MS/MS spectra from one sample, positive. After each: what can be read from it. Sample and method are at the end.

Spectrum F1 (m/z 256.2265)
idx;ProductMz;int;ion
1;238.2158;100;C15H28NO+
2;256.2274;54;C15H30NO2+ precursor
3;114.0907;44;C6H12NO+
4;224.1272;35;
5;236.0249;19;
6;96.0802;19;C6H10N+
7;228.1596;18;
8;203.1786;18;C15H23+
9;212.0248;18;
10;226.0408;17;
11;206.1169;16;
12;97.1007;14;C7H13+
13;208.0300;13;
14;69.0694;10;C5H9+
15;221.1895;10;C15H25O+
16;95.0850;10;C7H11+
17;240.0196;10;
18;121.1008;9;C9H13+
19;129.0905;9;C7H13O2+
20;123.1164;9;C9H15+
21;83.0850;8;C6H11+
22;81.0693;8;C6H9+
23;160.0301;8;
24;109.1008;7;C8H13+
25;184.0303;7;
26;220.0303;7;
27;111.1163;7;C8H15+
28;224.2005;7;C14H26NO+
29;139.1111;7;C9H15O+
30;188.0261;6;
31;137.1315;5;C10H17+
32;178.1221;5;
33;196.0307;5;
34;107.0848;5;C8H11+
35;151.1111;5;
36;230.0364;5;
Composition C15H30NO2+; not identified further. Estimated probability 0.97. Observed at 11.0 min.

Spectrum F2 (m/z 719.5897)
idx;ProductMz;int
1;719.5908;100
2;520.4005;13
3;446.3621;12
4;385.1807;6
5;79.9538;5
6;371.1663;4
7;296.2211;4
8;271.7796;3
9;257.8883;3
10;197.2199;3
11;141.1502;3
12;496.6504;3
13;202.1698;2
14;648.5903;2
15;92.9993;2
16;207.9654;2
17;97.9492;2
Unassigned. Observed at 12.4 min.

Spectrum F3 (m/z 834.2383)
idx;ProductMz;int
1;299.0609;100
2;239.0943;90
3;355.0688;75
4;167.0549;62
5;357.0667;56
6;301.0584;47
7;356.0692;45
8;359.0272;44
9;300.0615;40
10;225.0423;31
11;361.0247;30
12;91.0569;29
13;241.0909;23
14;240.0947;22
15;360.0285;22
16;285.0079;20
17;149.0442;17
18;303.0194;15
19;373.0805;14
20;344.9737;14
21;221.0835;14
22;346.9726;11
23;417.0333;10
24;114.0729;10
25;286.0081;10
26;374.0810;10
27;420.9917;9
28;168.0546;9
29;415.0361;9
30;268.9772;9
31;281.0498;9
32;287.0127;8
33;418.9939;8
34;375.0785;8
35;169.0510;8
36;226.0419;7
Unassigned. Observed at 12.1 min.

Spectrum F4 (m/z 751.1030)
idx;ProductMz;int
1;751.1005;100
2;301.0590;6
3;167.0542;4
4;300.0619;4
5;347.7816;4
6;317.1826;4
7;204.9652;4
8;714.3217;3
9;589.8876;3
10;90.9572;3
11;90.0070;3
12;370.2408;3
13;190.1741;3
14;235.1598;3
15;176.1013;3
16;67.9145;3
Unknown. Observed at 12.8 min.

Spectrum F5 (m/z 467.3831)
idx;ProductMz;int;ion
1;210.1844;100;C13H24NO+
2;227.2110;41;C13H27N2O+
3;240.2314;28;C15H30NO+
4;209.2007;3;
5;259.1894;3;
6;226.1794;3;
7;450.3574;3;
8;417.3465;3;
9;163.1476;2;
10;181.1579;2;
Composition C27H51N2O4+; not identified further. Estimated probability 0.98. Observed at 11.0 min.

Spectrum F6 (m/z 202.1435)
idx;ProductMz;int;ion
1;114.0908;100;C6H12NO+
2;146.1170;14;C7H16NO2+
3;170.1169;5;C9H16NO2+
4;129.0908;2;
Likely formula C10H19NO3 ([M+H]+, ion C10H20NO3+). Estimated probability 0.86. Observed at 14.8 min.
Structure candidates for C10H19NO3 [M+H]+, most likely first: methyl 6-(propanoylamino)hexanoate, CCC(=O)NCCCCCC(=O)OC, p=0.12; something else, p=0.88

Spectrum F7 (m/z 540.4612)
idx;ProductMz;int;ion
1;228.1951;100;C13H26NO2+
2;175.1476;73;C13H19+
3;193.1581;64;C13H21O+
4;211.1686;37;C13H23O2+
5;229.1791;26;C13H25O3+
6;109.1007;22;C8H13+
7;95.0850;19;C7H11+
8;97.1006;12;C7H13+
9;83.0850;10;C6H11+
10;151.1476;9;C11H19+
11;133.1008;9;C10H13+
12;245.2259;9;C18H29+
13;149.1325;7;C11H17+
14;147.1161;7;C11H15+
15;263.2361;6;C18H31O+
16;210.1848;6;C13H24NO+
17;81.0693;6;C6H9+
18;137.0958;6;C9H13O+
19;111.1163;6;C8H15+
20;119.0849;6;C9H11+
21;129.0904;6;C7H13O2+
22;135.1164;6;C10H15+
23;281.2464;6;C18H33O2+
24;111.0798;5;C7H11O+
25;299.2571;5;C18H35O3+
26;155.1064;4;C9H15O2+
27;123.1164;4;C9H15+
28;151.1111;4;
29;121.1007;4;
30;97.0644;3;
31;155.1435;3;
32;253.2495;3;
33;107.0847;3;
34;69.0694;3;
35;141.0906;3;
36;115.0752;3;
Best ion formula, uncertain: C32H62NO5+. Estimated probability 0.76. Observed at 12.3 min.

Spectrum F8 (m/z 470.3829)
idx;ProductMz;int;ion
1;243.1946;100;C14H27O3+
2;114.0907;58;C6H12NO+
3;230.2107;38;C13H28NO2+
4;258.1691;28;C13H24NO4+
5;212.2002;20;C13H26NO+
6;127.1111;18;C8H15O+
7;195.1737;12;C13H23O+
8;470.3824;10;C27H52NO5+ precursor
9;213.1843;10;C13H25O2+
10;210.1847;9;C13H24NO+
11;177.1633;7;C13H21+
12;146.1168;7;C7H16NO2+
13;454.9098;7;
14;99.0798;7;C6H11O+
15;109.1005;5;C8H13+
16;228.1928;4;
17;57.0699;4;
18;193.1577;4;
19;453.3592;4;
20;241.1794;4;
21;175.1473;3;
22;95.0850;3;
23;81.0695;3;
24;97.0643;3;
25;257.2101;2;
26;242.1745;2;
27;97.1007;2;
Best ion formula, uncertain: C27H52NO5+. Estimated probability 0.81. Observed at 10.8 min.

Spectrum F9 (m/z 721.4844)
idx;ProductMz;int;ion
1;519.3636;100;C29H52NaO6+
2;721.4825;68;C39H70NaO10+ precursor
3;465.2442;61;C23H38NaO8+
4;225.1090;48;C10H18NaO4+
5;520.3670;23;
6;466.2476;12;
7;497.3823;12;C29H53O6+
8;203.1270;10;C10H19O4+
9;443.2622;5;C23H39O8+
10;125.0958;4;C8H13O+
11;498.3861;3;
12;226.1118;3;
13;153.0901;2;
Likely formula C39H70O10 ([M+Na]+, ion C39H70NaO10+). Likely class: Glycerolipids. Estimated probability 0.98. Observed at 12.7 min.
Structure candidates for C39H70O10 [M+Na]+, most likely first: CCCCCCCCCCCCCCCC(=O)OCC(COC(=O)CCCCCCCC(=O)OC)OC(=O)CCCCCCCC(=O)OC (in silico), p=0.16; CCCCCCCCCCCCCCCC(=O)OC(COC(=O)CCCCCCCC(=O)OC)COC(=O)CCCCCCCC(=O)OC (in silico), p=0.05; something else, p=0.79

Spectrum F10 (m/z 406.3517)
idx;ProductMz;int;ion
1;87.0435;100;C4H7O2+
2;406.3480;13;C22H48NO5+ precursor
3;71.0851;8;C5H11+
4;85.1007;7;C6H13+
5;57.0695;3;
6;350.2202;3;
Composition C22H48NO5+; not identified further. Estimated probability 0.98. Observed at 10.9 min.

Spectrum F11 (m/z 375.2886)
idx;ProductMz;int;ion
1;263.1632;100;C16H23O3+
2;319.2256;85;C20H31O3+
3;207.1006;8;C12H15O3+
4;57.0694;5;C4H9+
5;139.0752;5;C8H11O2+
6;133.1008;4;C10H13+
7;249.1476;4;C15H21O3+
8;235.1686;3;
Composition C24H39O3+; not identified further. Estimated probability 0.98. Observed at 11.2 min.

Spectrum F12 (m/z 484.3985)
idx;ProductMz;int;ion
1;257.2103;100;C15H29O3+
2;173.1166;74;C9H17O3+
3;172.1326;66;C9H18NO2+
4;155.1062;34;C9H15O2+
5;109.1007;23;C8H13+
6;114.0908;13;C6H12NO+
7;95.0850;9;C7H11+
8;228.1950;8;C13H26NO2+
9;175.1473;7;C13H19+
10;299.2571;7;C18H35O3+
11;263.2360;6;C18H31O+
12;210.1848;6;C13H24NO+
13;245.2260;6;C18H29+
14;193.1580;5;C13H21O+
15;83.0852;4;C6H11+
16;229.1794;4;
17;484.4009;4;C28H54NO5+ precursor
18;97.1006;3;
19;137.0953;3;
20;119.0850;3;
21;281.2468;3;
22;81.0695;3;
23;253.2518;3;
24;258.1682;3;
25;123.1163;3;
26;111.1161;2;
27;155.1426;2;
28;67.0538;2;
29;211.1686;2;
30;207.1734;2;
31;133.1008;2;
32;165.1633;2;
Best ion formula, uncertain: C28H54NO5+. Estimated probability 0.82. Observed at 11.0 min.

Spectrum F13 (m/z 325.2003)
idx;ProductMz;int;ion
1;237.1113;100;C13H17O4+
2;209.1164;49;C12H17O3+
3;269.1374;16;C14H21O5+
4;293.1743;4;C17H25O4+
5;278.8203;4;
6;251.1271;3;
Best ion formula, uncertain: C18H29O5+. Estimated probability 0.84. Observed at 14.1 min.

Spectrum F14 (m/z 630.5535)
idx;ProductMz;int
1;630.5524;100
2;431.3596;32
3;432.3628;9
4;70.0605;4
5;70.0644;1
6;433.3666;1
Unknown. Observed at 12.0 min.

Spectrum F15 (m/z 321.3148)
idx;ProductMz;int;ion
1;321.3142;100;C22H41O+ precursor
2;303.3038;23;C22H39+
3;97.1007;16;C7H13+
4;83.0851;12;C6H11+
5;95.0850;11;C7H11+
6;111.1164;11;C8H15+
7;109.1007;11;C8H13+
8;81.0694;8;C6H9+
9;123.1164;7;C9H15+
10;135.1163;7;C10H15+
11;69.0695;7;C5H9+
12;149.1321;6;C11H17+
13;121.1007;5;C9H13+
14;163.1476;4;C12H19+
15;125.1321;4;C9H17+
16;137.1320;3;C10H17+
17;71.0852;3;C5H11+
18;111.0800;3;C7H11O+
19;85.1007;3;C6H13+
20;97.0643;2;C6H9O+
21;177.1634;2;C13H21+
22;151.1474;2;C11H19+
23;67.0538;2;C5H7+
24;125.0955;2;C8H13O+
25;57.0701;2;C4H9+
26;233.2250;2;C17H29+
27;247.2416;2;C18H31+
28;139.1117;2;C9H15O+
29;205.1945;2;C15H25+
30;107.0849;1;C8H11+
31;221.2257;1;C16H29+
32;219.2106;1;C16H27+
33;99.0800;1;C6H11O+
34;191.1792;1;C14H23+
35;93.0695;1;C7H9+
36;165.1631;1;C12H21+
Composition C22H41O+; not identified further. Likely class: Fatty Acyls. Estimated probability 1.00. Observed at 12.1 min.

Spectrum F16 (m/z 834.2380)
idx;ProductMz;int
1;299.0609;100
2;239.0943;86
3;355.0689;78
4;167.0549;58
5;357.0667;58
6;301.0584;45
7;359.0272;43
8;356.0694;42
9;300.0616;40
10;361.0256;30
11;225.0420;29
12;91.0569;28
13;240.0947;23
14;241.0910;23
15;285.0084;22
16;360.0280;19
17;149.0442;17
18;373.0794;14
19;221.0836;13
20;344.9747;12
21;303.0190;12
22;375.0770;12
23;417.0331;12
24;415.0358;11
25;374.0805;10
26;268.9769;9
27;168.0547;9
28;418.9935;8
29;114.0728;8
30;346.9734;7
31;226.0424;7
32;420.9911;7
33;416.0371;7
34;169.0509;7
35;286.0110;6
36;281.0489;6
Unassigned. Observed at 12.2 min.

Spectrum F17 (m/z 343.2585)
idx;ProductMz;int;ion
1;114.0908;100;C6H12NO+
2;259.2009;53;C13H27N2O3+
3;242.1744;39;C13H24NO3+
4;343.2578;23;C18H35N2O4+ precursor
5;146.1171;19;C7H16NO2+
6;228.1585;8;C12H22NO3+
7;241.1906;7;C13H25N2O2+
8;197.1643;6;C11H21N2O+
9;129.0906;6;C7H13O2+
10;311.2315;3;
11;198.1486;3;
12;227.1759;2;
13;115.0748;2;
Likely formula C18H34N2O4 ([M+H]+, ion C18H35N2O4+). Likely class: Fatty Acyls. Estimated probability 1.00. Observed at 14.5 min.

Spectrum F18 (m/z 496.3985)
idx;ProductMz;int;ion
1;314.2315;100;C17H32NO4+
2;114.0908;65;C6H12NO+
3;258.1692;35;C13H24NO4+
4;172.1689;35;C10H22NO+
5;282.2056;34;C16H28NO3+
6;154.1585;17;C10H20N+
7;264.1948;11;C16H26NO2+
8;112.0752;11;C6H10NO+
9;146.1171;10;C7H16NO2+
10;342.2634;7;C19H36NO4+
11;354.3347;7;C22H44NO2+
12;129.0540;7;C6H9O3+
13;161.0804;6;C7H13O4+
14;496.4034;5;C29H54NO5+ precursor
15;143.0698;4;
16;268.1531;3;
17;95.0850;3;
18;129.0909;3;
19;289.1807;3;
20;201.0909;3;
21;314.1812;2;
22;111.0440;2;
23;115.0755;2;
24;208.1326;2;
25;240.1605;2;
Composition C29H54NO5+; not identified further. Estimated probability 0.97. Observed at 11.0 min.

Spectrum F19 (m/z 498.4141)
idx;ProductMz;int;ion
1;114.0908;100;C6H12NO+
2;258.1690;52;C13H24NO4+
3;146.1170;14;C7H16NO2+
4;242.2106;3;
5;498.4157;3;C29H56NO5+ precursor
6;226.1429;3;
7;226.1789;3;
8;214.1794;3;
9;208.1323;2;
Best ion formula, uncertain: C29H56NO5+. Estimated probability 0.80. Observed at 11.2 min.

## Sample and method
Source given for the study: environmental samples
MS platform: Q Exactive
Run details: material: deep seawater dissolved organic matter; setting: GOSHIP cruise, Pacific, deep water (>500 m)
Dataset: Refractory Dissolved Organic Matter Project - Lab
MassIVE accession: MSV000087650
